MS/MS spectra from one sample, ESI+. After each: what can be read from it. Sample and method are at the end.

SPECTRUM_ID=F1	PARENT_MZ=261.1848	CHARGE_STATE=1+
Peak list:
261.1850=999 C17H25O2+ (precursor)
205.1222=113 C13H17O2+ (C4H8 lost)
149.0235=58
109.1012=27 C8H13+
71.0860=38 C5H11+
57.0704=255 C4H9+
50.9126=20
$$$$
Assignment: Ion formula C17H25O2+; adduct and structure open. Estimated probability 0.99. Retention time: 0.4 min.
Candidates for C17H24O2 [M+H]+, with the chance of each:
  1-(3,5-ditert-butyl-4-hydroxyphenyl)prop-2-en-1-one, C=CC(=O)c1cc(C(C)(C)C)c(O)c(C(C)(C)C)c1: 0.08
  6,8-ditert-butyl-3,4-dihydrochromen-2-one, CC(C)(C)c1cc2c(c(C(C)(C)C)c1)OC(=O)CC2: 0.03
  CC(=O)c1cc(C(C)(C)C)c(C=O)c(C(C)(C)C)c1 (in silico): 0.03
  something else: 0.86

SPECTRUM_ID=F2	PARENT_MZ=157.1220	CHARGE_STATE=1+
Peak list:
157.1226=154 C9H17O2+ (precursor)
139.1118=250 C9H15O+ (H2O lost)
139.0755=96
135.8431=43
121.1012=198
111.0807=252 C7H11O+ (C2H6O lost)
97.1015=419 C7H13+ (C2H4O2 lost)
97.0648=390 C6H9O+ (C3H8O lost)
97.0287=72
95.0857=220 C7H11+ (C2H6O2 lost)
93.0701=193 C7H9+ (C2H8O2 lost)
83.0858=899 C6H11+ (C3H6O2 lost)
83.0493=216 C5H7O+ (C4H10O lost)
81.0702=73 C6H9+ (C3H8O2 lost)
79.0546=70 C6H7+ (C3H10O2 lost)
71.0496=60 C4H7O+ (C5H10O lost)
69.0703=999 C5H9+ (C4H8O2 lost)
69.0339=57 C4H5O+ (C5H12O lost)
57.0705=254 C4H9+
57.0340=65 C3H5O+
55.0548=650 C4H7+
55.0185=52 C3H3O+
$$$$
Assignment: C9H17O2+; most likely C9H16O2 as [M+H]+. No structure assigned. Estimated probability 0.97. Retention time: 0.5 min.
Candidates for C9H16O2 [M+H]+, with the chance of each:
  Hept-trans-2-en-1-yl acetate, CCCCC=CCOC(C)=O: 0.07
  hex-2-en-1-yl propanoate, CCCC=CCOC(=O)CC: 0.06
  Delta-nonalactone, CCCCC1CCCC(=O)O1: 0.04
  Allyl hexanoate, C=CCOC(=O)CCCCC: 0.03
  something else: 0.80

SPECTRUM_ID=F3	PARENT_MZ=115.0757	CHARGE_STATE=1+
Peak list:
115.0755=128 C6H11O2+ (precursor)
97.1014=25
97.0650=313 C6H9O+ (H2O lost)
88.0760=27
87.0443=27
86.0603=37
79.0546=27
74.0967=47
73.0652=194 C4H9O+ (C2H2O lost)
73.0287=28
70.0737=27
69.0703=999 C5H9+ (CH2O2 lost)
69.0339=93 C4H5O+ (C2H6O lost)
59.0497=28
57.0340=25
55.0549=430 C4H7+ (C2H4O2 lost)
55.0184=26
$$$$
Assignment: Ion formula C6H11O2+; adduct and structure open. Estimated probability 1.00. Retention time: 0.5 min.

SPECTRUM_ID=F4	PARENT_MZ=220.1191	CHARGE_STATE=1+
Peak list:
220.1175=149 C9H18NO5+ (precursor)
203.0916=199 C9H15O5+ (NH3 lost)
202.1070=160 C9H16NO4+ (H2O lost)
185.0811=999 C9H13O4+ (H2O + NH3 lost)
184.0969=136 C9H14NO3+ (2 H2O lost)
176.1187=220
175.0279=167
167.0706=360 C9H11O3+ (2 H2O + NH3 lost)
149.0601=267 C9H9O2+ (H9NO3 lost)
143.0706=286 C7H11O3+ (C2H7NO2 lost)
139.0756=242 C8H11O2+ (CH7NO3 lost)
127.0754=95 C7H11O2+ (C2H7NO3 lost)
125.0597=222 C7H9O2+ (C2H9NO3 lost)
123.0803=95
121.0650=225 C8H9O+ (CH9NO4 lost)
109.0647=128 C7H9O+
97.0649=115 C6H9O+
95.0605=174
93.0701=90 C7H9+
90.9768=178
90.0551=465 C3H8NO2+
56.9654=84
$$$$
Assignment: Ion formula C9H18NO5+; adduct and structure open. Estimated probability 0.92. Retention time: 0.6 min.

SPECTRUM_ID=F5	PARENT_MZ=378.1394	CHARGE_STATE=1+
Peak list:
200.0638=23
199.0603=999 C9H11O5+
181.0494=85 C9H9O4+
180.0871=47 C6H14NO5+
173.0816=25
155.0705=623 C8H11O3+
145.0501=43 C6H9O4+
140.0470=484 C7H8O3+•
127.0393=48 C6H7O3+
123.0443=160 C7H7O2+
95.0494=62 C6H7O+
85.0289=81 C4H5O2+
$$$$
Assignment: Glucosyringic acid, COc1cc(C(=O)O)cc(OC)c1OC1OC(CO)C(O)C(O)C1O or a close isomer (C15H20O10, [M+NH4]+). Class: Tannins. Estimated probability 0.94. Retention time: 0.8 min.
Candidates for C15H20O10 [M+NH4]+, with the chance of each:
  Glucosyringic acid, COc1cc(C(=O)O)cc(OC)c1OC1OC(CO)C(O)C(O)C1O: 0.40
  Benzoic acid + 1O, 2MeO, O-Hex, COc1cc(C(=O)OC2OC(CO)C(O)C(O)C2O)cc(OC)c1O: 0.12
  something else: 0.48

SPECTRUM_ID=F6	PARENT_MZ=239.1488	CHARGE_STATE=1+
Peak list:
239.1494=69 C10H23O6+ (precursor)
221.1177=22
221.0800=51
195.1228=24
177.1124=43 C8H17O4+ (C2H6O2 lost)
175.0271=22
151.0970=45 C6H15O4+ (C4H8O2 lost)
133.0861=384
107.0705=32
95.0856=26
95.0491=24
89.0599=999 C4H9O2+
81.0701=29
$$$$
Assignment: Ion formula C10H23O6+; adduct and structure open. May be an in-source fragment. Estimated probability 1.00. Retention time: 0.8 min.

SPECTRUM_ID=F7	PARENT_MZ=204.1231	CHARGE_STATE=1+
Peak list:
187.0968=374 C9H15O4+ (NH3 lost)
181.9509=34
169.0862=812 C9H13O3+ (H2O + NH3 lost)
155.1066=58
151.0756=168 C9H11O2+ (2 H2O + NH3 lost)
141.0912=999 C8H13O2+ (CH5NO2 lost)
139.0751=35
127.0755=335 C7H11O2+ (C2H7NO2 lost)
125.0964=51
125.0600=65 C7H9O2+ (C2H9NO2 lost)
123.0806=174
121.0647=45 C8H9O+ (CH9NO3 lost)
113.0963=85 C7H13O+ (C2H5NO3 lost)
111.0442=48 C6H7O2+ (C3H11NO2 lost)
109.0650=461 C7H9O+ (C2H9NO3 lost)
107.0857=37
105.0701=32
99.0805=179 C6H11O+
97.0649=82 C6H9O+
95.0856=95 C7H11+
81.0702=348 C6H9+
55.0184=43 C3H3O+
$$$$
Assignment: C9H18NO4+; most likely C9H14O4 as [M+NH4]+. No structure assigned. Estimated probability 0.99. Retention time: 0.8 min.

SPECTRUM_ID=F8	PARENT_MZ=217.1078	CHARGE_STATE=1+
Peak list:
217.1058=618 C10H17O5+ (precursor)
207.0544=331
199.0970=186 C10H15O4+ (H2O lost)
199.0633=190
194.9441=294
189.0436=656
181.1225=234
181.0865=421 C10H13O3+ (2 H2O lost)
155.0707=219 C8H11O3+ (C2H6O2 lost)
153.0912=309 C9H13O2+ (CH2O2 + H2O lost)
139.0756=380 C8H11O2+ (C2H6O3 lost)
135.0806=237
125.0965=171
111.0805=999 C7H11O+
107.0857=247 C8H11+
99.0443=250 C5H7O2+
97.0649=284 C6H9O+
95.0493=374 C6H7O+
93.0700=260 C7H9+
81.0703=174 C6H9+
69.0702=191 C5H9+
56.9654=187
$$$$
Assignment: Ion formula C10H17O5+; adduct and structure open. This ion alone may not settle the call. Estimated probability 0.95. Retention time: 0.9 min.

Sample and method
Source: Homo sapiens
MS platform: Q Exactive
Method: C18 positive ESI, Q Exactive
Clinical group: healthy
Material: nasal cavity
Extract: ethanol-water (9:1)
Dataset: Amerindians UrbanizationGradient
